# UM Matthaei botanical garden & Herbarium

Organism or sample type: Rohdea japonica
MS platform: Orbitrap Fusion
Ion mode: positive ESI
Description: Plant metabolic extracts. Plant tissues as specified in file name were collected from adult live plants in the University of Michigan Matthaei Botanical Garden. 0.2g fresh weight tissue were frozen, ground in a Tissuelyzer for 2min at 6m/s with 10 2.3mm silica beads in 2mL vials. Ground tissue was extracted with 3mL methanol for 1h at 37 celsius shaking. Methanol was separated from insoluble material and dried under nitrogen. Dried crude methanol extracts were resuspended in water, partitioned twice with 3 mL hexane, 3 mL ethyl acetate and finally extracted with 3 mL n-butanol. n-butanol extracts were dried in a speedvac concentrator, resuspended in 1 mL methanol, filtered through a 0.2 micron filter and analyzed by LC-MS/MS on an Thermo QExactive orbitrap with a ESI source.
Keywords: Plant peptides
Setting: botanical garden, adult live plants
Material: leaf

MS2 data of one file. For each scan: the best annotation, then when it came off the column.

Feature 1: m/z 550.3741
(265.1797 100%) <C16H25O3+> / (135.0805 20%) <C9H11O+> / (309.2060 12%) <C18H29O4+>
(173.0961 7%) <C12H13O+> / (253.1431 4%) <C14H21O4+> / (131.1068 3%)
(175.1119 3%) / (209.1169 2%) / (191.1069 2%)
Annotation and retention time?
The ion is C31H52NO7+. Confidence 1.00. Retention time: 8.33 min.

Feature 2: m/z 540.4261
(340.3210 100%) <C21H42NO2+> / (540.4260 52%) <precursor> / (123.1170 28%) <C9H15+>
(283.2632 15%) <C18H35O2+> / (102.0917 6%) <C5H12NO+> / (81.0705 4%) <C6H9+>
(366.3366 4%) <C23H44NO2+> / (300.2894 3%) / (62.0609 2%)
Annotation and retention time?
The ion is C31H58NO6+. Confidence 0.99. Retention time: 7.62 min.

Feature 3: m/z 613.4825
(613.4828 100%) <precursor> / (335.2580 26%) <C21H35O3+> / (95.0860 18%) <C7H11+>
(81.0704 16%) <C6H9+> / (261.2210 16%) <C18H29O+> / (109.1015 15%) <C8H13+>
(259.2055 14%) <C18H27O+> / (337.2735 13%) <C21H37O3+> / (595.4706 13%)
(121.1014 13%) <C9H13+> / (135.1170 12%) <C10H15+> / (147.1168 11%) <C11H15+>
(133.1012 10%) <C10H13+> / (123.1170 10%) <C9H15+>
Identity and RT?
C39H65O5+; most likely C39H64O5 as [M+H]+. No structure assigned. Confidence 0.98. Retention time: 7.73 min.

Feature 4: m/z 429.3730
(165.0911 100%) <C10H13O2+> / (429.3727 49%) <precursor> / (163.1117 20%) <C11H15O+>
(205.1224 13%) <C13H17O2+> / (71.0862 11%) <C5H11+> / (57.0707 10%) <C4H9+>
(191.1067 10%) <C12H15O2+> / (177.0910 9%) <C11H13O2+> / (219.1377 8%) <C14H19O2+>
(149.0961 7%) <C10H13O+> / (85.1018 7%) <C6H13+> / (175.1120 6%) <C12H15O+>
(95.0860 5%) <C7H11+> / (233.1534 5%) <C15H21O2+>
Annotation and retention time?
The ion is C29H49O2+. Confidence 0.99. Retention time: 8.02 min.

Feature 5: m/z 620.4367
(133.0860 100%) <C6H13O3+> / (89.0602 95%) <C4H9O2+> / (277.2159 57%) <C18H29O2+>
(57.0707 40%) <C4H9+> / (177.1121 32%) <C8H17O4+> / (233.1900 30%) <C16H25O+>
(165.0911 20%) <C10H13O2+> / (87.0445 17%) <C4H7O2+> / (121.0650 17%) <C8H9O+>
(603.4102 17%) <C32H59O10+ loss of NH3> / (620.4387 12%) <precursor> / (131.0705 10%) <C6H11O3+>
(321.2424 9%) <C20H33O3+> / (209.1171 9%) <C12H17O3+>
What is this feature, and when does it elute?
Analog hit: Nonoxynol-9 | CCCCCCCCCc1ccc(OCCOCCOCCOCCOCCOCCOCCOCCOCCO)cc1 | [M+NH4]+ | delta -14.0157 | -CH2. 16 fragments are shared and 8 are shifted. Likely C32H58O10, observed as [M+NH4]+. Most simply one CH2 fewer (demethylated form or lower homolog), position undetermined. Treat the relationship as a lead only. Retention time: 8.13 min.

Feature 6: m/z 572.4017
(131.0704 100%) <C6H11O3+> / (103.0758 10%) <C5H11O2+> / (117.0914 9%) <C6H13O2+>
(83.0862 8%) <C6H11+> / (189.1116 7%) <C9H17O4+> / (97.1017 6%) <C7H13+>
(175.1329 4%) <C9H19O3+> / (93.0702 4%) <C7H9+> / (247.1534 4%)
(81.0707 4%) / (121.1015 4%) / (95.0861 4%)
(111.1173 3%) / (107.0862 3%)
Identity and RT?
C27H58NO11+; most likely C27H54O11 as [M+NH4]+. No structure assigned. Confidence 0.96. Retention time: 7.16 min.
Candidates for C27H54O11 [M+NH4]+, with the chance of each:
- CC(O)COC(C)COC(C)COC(C)COC(C)COC(C)COC(C)COC(C)COC(C)C(=O)O (in silico): 12%
- CC(O)COC(C)COC(C)COC(C)COC(C)COC(C)COC(C)COC(C)COCCC(=O)O: 5%
- CC(O)COC(C)COC(C)COC(C)C(=O)OC(C)COC(C)COC(C)COC(C)COC(C)CO: 5%
- other: 78%

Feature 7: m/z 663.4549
(495.2659 100%) <C30H40O4P+> / (551.3287 64%) <C34H48O4P+> / (607.3913 34%) <C38H56O4P+ loss of C4H8>
(439.2033 27%) <C26H32O4P+> / (663.4531 7%) <precursor> / (383.1401 5%) <C22H24O4P+>
(181.1224 4%) / (57.0702 3%)
Which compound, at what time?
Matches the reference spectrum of Tris(2,4-di-tert-butylphenyl)phosphate. Formula C42H63O4P, ion [M+H]+, structure CC(C)(C)c1ccc(OP(=O)(Oc2ccc(C(C)(C)C)cc2C(C)(C)C)Oc2ccc(C(C)(C)C)cc2C(C)(C)C)c(C(C)(C)C)c1. Retention time: 8.01 min.

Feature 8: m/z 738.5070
(597.4877 100%) <C39H65O4+> / (304.2633 22%) <C20H34NO+> / (306.2791 19%) <C20H36NO+>
(474.3794 12%) / (337.2739 12%) <C21H37O3+> / (81.0686 11%)
(95.0839 11%) / (121.0991 10%) / (335.2576 9%) <C21H35O3+>
(67.0534 7%) <C5H7+> / (93.0684 6%) / (135.1143 6%)
(109.0993 6%) / (500.3936 5%)
Identity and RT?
PE 36:5, C41H72NO8P, [M+H]+; phosphatidylethanolamine by its class-specific fragments. Retention time: 8.44 min.

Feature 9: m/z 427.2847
(427.2848 100%) <precursor> / (283.1692 23%) <C19H23O2+> / (409.2745 16%) <C27H37O3+ loss of H2O>
(115.0755 15%) <C6H11O2+> / (313.2167 14%) <C21H29O2+> / (337.7516 13%)
(213.1651 10%) / (69.0706 10%) <C5H9+> / (399.2930 10%)
(357.2803 9%) / (337.7881 9%) / (97.0657 9%) <C6H9O+>
(183.1169 8%) <C14H15+> / (347.8581 7%)
Identity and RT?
The ion is C27H39O4+. Confidence 0.95. Retention time: 8.55 min.
Candidates, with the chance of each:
- CC1CCC2(OC1)OC1CC3C4CCC5CC(=O)C=CC5(C)C4C(=O)CC3(C)C1C2C as [M+H]+: 19%
- CC1CCC2(OC1)OC1CC3C4CC5OCC6(CCC(=O)C=C56)C4CCC3(C)C1C2C as [M+H]+: 9%
- Asparacosin a, CC1CCC2(OC1)OC1CC3C4CCC5=CC(=O)CCC5(C)C4CC(O)C3(C)C1(O)C2C as [M+H-H2O]+: 5%
- CC1CCC2(OC1)OC1CC3C4CCC5=CC(=O)CCC5(C=O)C4CCC3(C)C1C2C as [M+H]+: 3%
- other: 64%

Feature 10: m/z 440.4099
(440.4097 100%) <precursor> / (340.3209 59%) <C21H42NO2+> / (283.2631 17%) <C18H35O2+>
(300.2897 11%) <C18H38NO2+> / (62.0608 7%) <C2H8NO+> / (123.1171 3%) <C9H15+>
(102.0916 3%) <C5H12NO+> / (384.3469 2%) / (57.0708 1%)
Which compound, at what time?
C27H54NO3+; most likely C27H53NO3 as [M+H]+. No structure assigned. Confidence 0.97. Retention time: 7.58 min.
Candidates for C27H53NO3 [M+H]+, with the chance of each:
- CCCCCCCCCCCCCCCC(=O)OCCN1C(C)(C)CC(O)CC1(C)C (in silico): 20%
- other: 80%

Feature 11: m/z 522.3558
(184.0734 100%) <C5H15NO4P+> / (104.1074 78%) <C5H14NO+> / (522.3553 27%) <precursor>
(504.3444 11%) <C26H51NO6P+ loss of H2O> / (86.0970 7%) <C5H12N+> / (339.2903 2%)
(258.1109 2%) / (60.0818 2%)
Which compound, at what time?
[M+H]+ of LPC 18:1, C26H52NO7P (rule-based lipid annotation). Retention time: 7.23 min.

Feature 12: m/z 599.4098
(599.4102 100%) <precursor> / (507.3472 73%) <C33H47O4+ loss of C7H8> / (221.1533 69%) <C14H21O2+>
(165.0908 34%) <C10H13O2+> / (233.1533 30%) <C15H21O2+> / (121.1013 25%) <C9H13+>
(167.1061 23%) <C10H15O2+> / (107.0859 19%) <C8H11+> / (157.1011 18%) <C12H13+>
(119.0857 18%) <C9H11+> / (95.0858 17%) <C7H11+> / (203.1426 16%) <C14H19O+>
(183.1163 15%) <C14H15+> / (143.0855 14%) <C11H11+>
Annotation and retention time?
The ion is C40H55O4+. Confidence 0.99. Retention time: 7.33 min.

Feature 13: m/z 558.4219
(59.0499 100%) <C3H7O+> / (117.0913 68%) <C6H13O2+> / (175.1330 25%) <C9H19O3+>
(57.0343 14%) <C3H5O+> / (233.1747 11%) <C12H25O4+> / (115.0757 7%) <C6H11O2+>
(337.7023 5%) / (337.7355 5%) / (99.0808 5%) <C6H11O+>
(525.9990 4%) / (372.0051 4%) / (280.1524 4%)
(273.2187 4%) / (251.1850 4%)
Identity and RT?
[M+NH4]+ of C27H56O10: PPG (9), CC(O)COC(C)COC(C)COC(C)COC(C)COC(C)COC(C)COC(C)COC(C)CO. Confidence 0.95. Retention time: 7.19 min.
Candidates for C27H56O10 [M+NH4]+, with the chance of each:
- PPG (9), CC(O)COC(C)COC(C)COC(C)COC(C)COC(C)COC(C)COC(C)COC(C)CO: 95%
- other: 5%
